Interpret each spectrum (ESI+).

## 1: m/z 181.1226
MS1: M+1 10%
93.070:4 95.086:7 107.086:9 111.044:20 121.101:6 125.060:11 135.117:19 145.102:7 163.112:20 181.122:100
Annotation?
Ion formula C11H17O2+; adduct and structure open. (p = 1.00). Retention time: 36 s. Energy setting: 30.
Assigned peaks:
93.070: C7H9+ (loss of C4H8O2)
95.086: C7H11+ (loss of C4H6O2)
107.086: C8H11+ (loss of C3H6O2)
111.044: C6H7O2+ (loss of C5H10)
125.060: C7H9O2+ (loss of C4H8)
135.117: C10H15+ (loss of CH2O2)
145.102: C11H13+ (loss of 2 H2O)
163.112: C11H15O+ (loss of H2O)
181.122: C11H17O2+ (precursor)

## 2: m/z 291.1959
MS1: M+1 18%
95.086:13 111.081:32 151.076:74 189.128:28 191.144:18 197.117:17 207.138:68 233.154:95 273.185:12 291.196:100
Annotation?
Ion formula C18H27O3+; adduct and structure open. (p = 0.99). Retention time: 36 s. Energy setting: 30.
Assigned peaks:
95.086: C7H11+
111.081: C7H11O+
151.076: C9H11O2+
189.128: C13H17O+
191.144: C13H19O+
197.117: C11H17O3+ (loss of C7H10)
207.138: C13H19O2+ (loss of C5H8O)
233.154: C15H21O2+ (loss of C3H6O)
273.185: C18H25O2+ (loss of H2O)
291.196: C18H27O3+ (precursor)

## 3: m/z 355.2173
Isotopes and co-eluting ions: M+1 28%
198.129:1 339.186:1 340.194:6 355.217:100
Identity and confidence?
Ion formula C25H27N2+; adduct and structure open. (p = 0.99). Retention time: 41 s. Energy setting: 30.
Assigned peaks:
198.129: C14H16N+
339.186: C24H23N2+ (loss of CH4)
340.194: C24H24N2+•
355.217: C25H27N2+ (precursor)

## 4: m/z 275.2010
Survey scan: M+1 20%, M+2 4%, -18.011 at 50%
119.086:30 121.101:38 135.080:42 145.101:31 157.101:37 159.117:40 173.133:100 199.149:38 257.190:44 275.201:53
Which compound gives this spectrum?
Ion formula C18H27O2+; adduct and structure open. Likely class: Prenol lipids. (p = 1.00). Retention time: 39 s. Energy setting: 30.
Assigned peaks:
119.086: C9H11+
135.080: C9H11O+
145.101: C11H13+
157.101: C12H13+
159.117: C12H15+
173.133: C13H17+
199.149: C15H19+ (loss of C3H8O2)
257.190: C18H25O+ (loss of H2O)
275.201: C18H27O2+ (precursor)

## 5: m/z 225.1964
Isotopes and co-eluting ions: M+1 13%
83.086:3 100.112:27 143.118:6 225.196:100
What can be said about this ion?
Dicyclohexylurea, O=C(NC1CCCCC1)NC1CCCCC1; C13H24N2O, [M+H]+. No standard was run. Likely class: Organic carbonic acids and derivatives. (p = 0.98). Retention time: 39 s. Energy setting: 30.
Possible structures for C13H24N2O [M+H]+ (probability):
Dicyclohexylurea, O=C(NC1CCCCC1)NC1CCCCC1 0.98
none of these 0.02
Assigned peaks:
83.086: C6H11+ from *C1CCCCC1
100.112: C6H14N+ from *NC1CCCCC1
143.118: C7H15N2O+ from *NC(=O)NC1CCCCC1
225.196: C13H25N2O+ (precursor)

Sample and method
Species: Arabidopsis thaliana
Acquired on: Thermo Q Exactive HF hybrid Orbitrap
Method: lipidomics, CSH C18, positive mode
Material: plant tissue
Study: Arabidopsis Nit1 knockout metabolomics
Repository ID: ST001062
